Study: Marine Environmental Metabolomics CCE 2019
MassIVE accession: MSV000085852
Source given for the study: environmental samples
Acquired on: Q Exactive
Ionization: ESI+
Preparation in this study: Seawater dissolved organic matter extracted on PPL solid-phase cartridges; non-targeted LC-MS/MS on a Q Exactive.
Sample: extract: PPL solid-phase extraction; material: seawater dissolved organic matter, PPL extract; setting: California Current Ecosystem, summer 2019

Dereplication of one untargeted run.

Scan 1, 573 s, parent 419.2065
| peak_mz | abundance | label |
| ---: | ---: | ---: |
| 93.0704 | 34 | C7H9+ |
| 105.0706 | 32 | C8H9+ |
| 109.0653 | 33 | C7H9O+ |
| 161.0964 | 35 | C11H13O+ |
| 281.1538 | 40 | C19H21O2+ |
| 327.1586 | 32 |  |
| 341.1753 | 38 | C21H25O4+ |
| 359.1855 | 36 | C21H27O5+ |
| 387.1808 | 37 | C22H27O6+ |
| 419.2091 | 100 | precursor |
Identity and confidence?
Ion formula C23H31O7+; adduct and structure open. Estimated probability 0.98.

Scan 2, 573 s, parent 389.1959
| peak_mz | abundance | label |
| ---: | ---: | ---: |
| 93.0705 | 34 | C7H9+ |
| 157.1011 | 34 | C12H13+ |
| 173.0965 | 35 | C12H13O+ |
| 237.1282 | 34 | C17H17O+ |
| 269.1539 | 41 | C18H21O2+ |
| 297.1487 | 42 | C19H21O3+ |
| 311.1644 | 44 | C20H23O3+ |
| 329.1750 | 46 | C20H25O4+ |
| 357.1695 | 42 |  |
| 389.1954 | 100 | precursor |
What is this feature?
Ion formula C22H29O6+; adduct and structure open. Estimated probability 1.00.

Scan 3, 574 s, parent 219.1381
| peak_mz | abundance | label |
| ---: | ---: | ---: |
| 105.0703 | 7 | C8H9+ |
| 119.0858 | 11 | C9H11+ |
| 131.0857 | 31 | C10H11+ |
| 145.1012 | 37 | C11H13+ |
| 159.0805 | 8 | C11H11O+ |
| 159.1169 | 9 | C12H15+ |
| 173.1326 | 100 | C13H17+ |
| 177.0910 | 6 | C11H13O2+ |
| 191.1432 | 16 | C13H19O+ |
| 219.1380 | 72 | precursor |
Which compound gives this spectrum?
Ion formula C14H19O2+; adduct and structure open. Estimated probability 1.00.

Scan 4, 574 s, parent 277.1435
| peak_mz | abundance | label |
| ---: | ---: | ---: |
| 119.0858 | 21 | C9H11+ |
| 157.1013 | 28 | C12H13+ |
| 161.0963 | 21 | C11H13O+ |
| 171.1169 | 26 | C13H15+ |
| 199.1120 | 33 | C14H15O+ |
| 203.1068 | 100 | C13H15O2+ |
| 217.1225 | 59 | C14H17O2+ |
| 245.1176 | 38 | C15H17O3+ |
| 245.1541 | 25 |  |
| 277.1440 | 41 | precursor |
Which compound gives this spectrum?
Ion formula C16H21O4+; adduct and structure open. Estimated probability 1.00.

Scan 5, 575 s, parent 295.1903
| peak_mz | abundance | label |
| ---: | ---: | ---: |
| 85.0289 | 80 | C4H5O2+ |
| 101.0237 | 37 | C4H5O3+ |
| 133.1012 | 13 | C10H13+ |
| 139.1116 | 25 | C9H15O+ |
| 175.1116 | 35 | C12H15O+ |
| 193.1222 | 31 | C12H17O2+ |
| 203.1065 | 15 |  |
| 221.1170 | 100 | C13H17O3+ |
| 239.1275 | 22 |  |
| 295.1906 | 19 | precursor |
Annotation?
Ion C17H27O4+, likely [M+H]+ of C17H26O4; structure open. Estimated probability 0.87.

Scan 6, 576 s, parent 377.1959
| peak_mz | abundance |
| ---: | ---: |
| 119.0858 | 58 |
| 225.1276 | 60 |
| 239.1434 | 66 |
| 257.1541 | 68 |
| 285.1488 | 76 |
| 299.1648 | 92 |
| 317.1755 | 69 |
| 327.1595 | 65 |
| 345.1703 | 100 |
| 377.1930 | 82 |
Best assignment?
No annotation.

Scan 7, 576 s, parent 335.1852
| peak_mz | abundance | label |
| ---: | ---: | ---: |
| 145.1013 | 60 | C11H13+ |
| 215.1069 | 68 | C14H15O2+ |
| 215.1429 | 76 | C15H19O+ |
| 229.1226 | 60 | C15H17O2+ |
| 243.1012 | 65 |  |
| 243.1380 | 91 | C16H19O2+ |
| 257.1538 | 83 | C17H21O2+ |
| 275.1646 | 93 | C17H23O3+ |
| 303.1595 | 100 | C18H23O4+ |
| 335.1859 | 59 | precursor |
Which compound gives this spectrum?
Ion formula C19H27O5+; adduct and structure open. Estimated probability 1.00.

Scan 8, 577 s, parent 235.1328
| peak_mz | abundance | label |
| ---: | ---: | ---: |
| 119.0859 | 18 | C9H11+ |
| 133.1014 | 16 | C10H13+ |
| 147.1168 | 16 | C11H15+ |
| 161.0597 | 15 | C10H9O2+ |
| 161.0962 | 17 | C11H13O+ |
| 165.0911 | 67 | C10H13O2+ |
| 175.0754 | 15 | C11H11O2+ |
| 175.1119 | 30 | C12H15O+ |
| 217.1227 | 14 | C14H17O2+ |
| 235.1327 | 100 | precursor |
What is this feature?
Ion formula C14H19O3+; adduct and structure open. Estimated probability 1.00.

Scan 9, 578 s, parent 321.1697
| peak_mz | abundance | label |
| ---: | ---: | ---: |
| 159.1169 | 77 | C12H15+ |
| 173.1326 | 71 | C13H17+ |
| 187.1119 | 74 | C13H15O+ |
| 201.1278 | 71 | C14H17O+ |
| 229.1225 | 100 | C15H17O2+ |
| 243.1381 | 76 | C16H19O2+ |
| 261.1491 | 90 | C16H21O3+ |
| 289.1078 | 82 |  |
| 289.1439 | 81 | C17H21O4+ |
| 321.1695 | 91 | precursor |
Annotation?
Ion formula C18H25O5+; adduct and structure open. Estimated probability 0.99.

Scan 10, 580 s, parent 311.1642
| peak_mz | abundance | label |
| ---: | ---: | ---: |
| 107.0859 | 5 | C8H11+ |
| 145.1015 | 5 | C11H13+ |
| 159.1169 | 6 | C12H15+ |
| 191.1069 | 5 | C12H15O2+ |
| 209.1177 | 22 | C12H17O3+ |
| 219.1371 | 7 |  |
| 237.1287 | 100 | C17H17O+ |
| 251.1439 | 6 | C18H19O+ |
| 279.1381 | 30 | C19H19O2+ |
| 311.1634 | 29 | precursor |
Identity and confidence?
Ion formula probably C20H23O3+. Estimated probability 0.75.

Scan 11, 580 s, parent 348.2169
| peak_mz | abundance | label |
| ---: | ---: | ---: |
| 105.0703 | 55 | C8H9+ |
| 111.0444 | 38 | C6H7O2+ |
| 121.0650 | 21 | C8H9O+ |
| 129.0549 | 20 | C6H9O3+ |
| 143.0704 | 17 | C7H11O3+ |
| 161.0812 | 16 | C7H13O4+ |
| 165.0911 | 17 | C10H13O2+ |
| 219.1743 | 28 | C15H23O+ |
| 227.1272 | 33 |  |
| 348.2179 | 100 | precursor |
What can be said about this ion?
Ion formula C20H30NO4+; adduct and structure open. Estimated probability 0.99.

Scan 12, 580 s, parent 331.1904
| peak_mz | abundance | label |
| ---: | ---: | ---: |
| 111.0444 | 66 | C6H7O2+ |
| 129.0549 | 40 | C6H9O3+ |
| 211.1118 | 39 | C15H15O+ |
| 222.1364 | 39 |  |
| 270.2699 | 49 |  |
| 271.1334 | 41 | C17H19O3+ |
| 271.1698 | 42 | C18H23O2+ |
| 296.1729 | 60 |  |
| 313.1805 | 41 | C20H25O3+ |
| 331.1911 | 100 | precursor |
What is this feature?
Ion formula C20H27O4+; adduct and structure open. Estimated probability 1.00.

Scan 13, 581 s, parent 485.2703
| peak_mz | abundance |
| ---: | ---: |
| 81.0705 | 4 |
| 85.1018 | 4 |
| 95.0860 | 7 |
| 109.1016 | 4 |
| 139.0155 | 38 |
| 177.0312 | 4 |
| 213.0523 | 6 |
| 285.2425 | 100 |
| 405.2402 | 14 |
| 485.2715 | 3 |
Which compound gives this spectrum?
Unknown.

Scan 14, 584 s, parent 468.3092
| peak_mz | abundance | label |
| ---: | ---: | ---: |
| 104.1075 | 84 | C5H14NO+ |
| 107.0860 | 22 | C8H11+ |
| 119.0858 | 25 | C9H11+ |
| 184.0735 | 100 | C5H15NO4P+ |
| 341.1752 | 33 |  |
| 359.1857 | 24 |  |
| 373.2011 | 25 |  |
| 387.1806 | 24 |  |
| 401.1946 | 30 |  |
| 419.2113 | 37 |  |
Best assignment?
[M+H]+ of LPC 14:0, C22H46NO7P (rule-based lipid annotation).

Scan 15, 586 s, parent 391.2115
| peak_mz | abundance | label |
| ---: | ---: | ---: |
| 121.1013 | 13 | C9H13+ |
| 149.0234 | 100 | C8H5O3+ |
| 157.1013 | 15 | C12H13+ |
| 239.1433 | 13 | C17H19O+ |
| 281.1538 | 15 | C19H21O2+ |
| 299.1643 | 20 | C19H23O3+ |
| 313.1800 | 17 | C20H25O3+ |
| 341.1755 | 15 | C21H25O4+ |
| 359.1854 | 17 | C21H27O5+ |
| 391.2159 | 18 | precursor |
Identity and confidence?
Ion formula C22H31O6+; adduct and structure open. Estimated probability 1.00.

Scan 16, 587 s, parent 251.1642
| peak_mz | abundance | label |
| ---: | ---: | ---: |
| 107.0859 | 16 | C8H11+ |
| 121.1013 | 19 | C9H13+ |
| 131.0856 | 14 | C10H11+ |
| 135.1169 | 18 | C10H15+ |
| 149.0961 | 18 | C10H13O+ |
| 163.1481 | 14 | C12H19+ |
| 173.1325 | 29 | C13H17+ |
| 191.1431 | 100 | C13H19O+ |
| 219.1379 | 99 | C14H19O2+ |
| 251.1641 | 27 | precursor |
Annotation?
Ion C15H23O3+, likely [M+H]+ of C15H22O3; structure open. Estimated probability 0.97.

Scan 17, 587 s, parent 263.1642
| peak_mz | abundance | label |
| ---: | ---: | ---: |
| 119.0858 | 87 | C9H11+ |
| 157.1013 | 31 | C12H13+ |
| 175.1118 | 37 | C12H15O+ |
| 185.1326 | 64 | C14H17+ |
| 189.1273 | 35 | C13H17O+ |
| 203.1069 | 34 | C13H15O2+ |
| 203.1431 | 100 | C14H19O+ |
| 231.1377 | 54 | C15H19O2+ |
| 245.1536 | 36 | C16H21O2+ |
| 263.1646 | 88 | precursor |
Which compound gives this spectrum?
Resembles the [M+H]+ spectrum of parthenolide (C=C1C(=O)OC2C1CCC(C)=CCCC1(C)OC21, m/z 249.1485); the precursor differs by +CH2. (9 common, 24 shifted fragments) So [M+H]+ of C16H22O3. The formula is firmer than the structure.

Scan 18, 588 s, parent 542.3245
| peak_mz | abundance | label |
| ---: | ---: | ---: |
| 81.0705 | 12 | C6H9+ |
| 86.0971 | 18 | C5H12N+ |
| 104.1074 | 82 | C5H14NO+ |
| 107.0860 | 14 | C8H11+ |
| 109.0651 | 13 | C7H9O+ |
| 125.0002 | 11 | C2H6O4P+ |
| 133.1014 | 12 | C10H13+ |
| 135.0804 | 12 | C9H11O+ |
| 184.0734 | 100 | C5H15NO4P+ |
| 542.3284 | 17 | precursor |
Identity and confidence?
Fragments are those of a lysophosphatidylcholine. Mass fits LPC 20:5, C28H48NO7P, as [M+H]+.

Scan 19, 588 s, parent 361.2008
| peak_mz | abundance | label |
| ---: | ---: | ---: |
| 241.1217 | 66 |  |
| 255.1382 | 62 | C17H19O2+ |
| 269.1176 | 65 |  |
| 269.1541 | 85 | C18H21O2+ |
| 283.1696 | 79 | C19H23O2+ |
| 301.1437 | 58 | C18H21O4+ |
| 301.1805 | 79 | C19H25O3+ |
| 329.1756 | 91 | C20H25O4+ |
| 343.1910 | 61 | C21H27O4+ |
| 361.2015 | 100 | precursor |
Annotation?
Ion formula C21H29O5+; adduct and structure open. Estimated probability 1.00.

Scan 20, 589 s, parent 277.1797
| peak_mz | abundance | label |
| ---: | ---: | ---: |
| 157.1014 | 47 | C12H13+ |
| 189.1277 | 33 | C13H17O+ |
| 203.1070 | 37 | C13H15O2+ |
| 217.1225 | 75 | C14H17O2+ |
| 217.1579 | 36 |  |
| 235.1694 | 51 | C15H23O2+ |
| 245.1178 | 48 |  |
| 245.1543 | 66 | C16H21O2+ |
| 259.1699 | 32 | C17H23O2+ |
| 277.1805 | 100 | precursor |
What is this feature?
Ion formula C17H25O3+; adduct and structure open. Estimated probability 1.00.
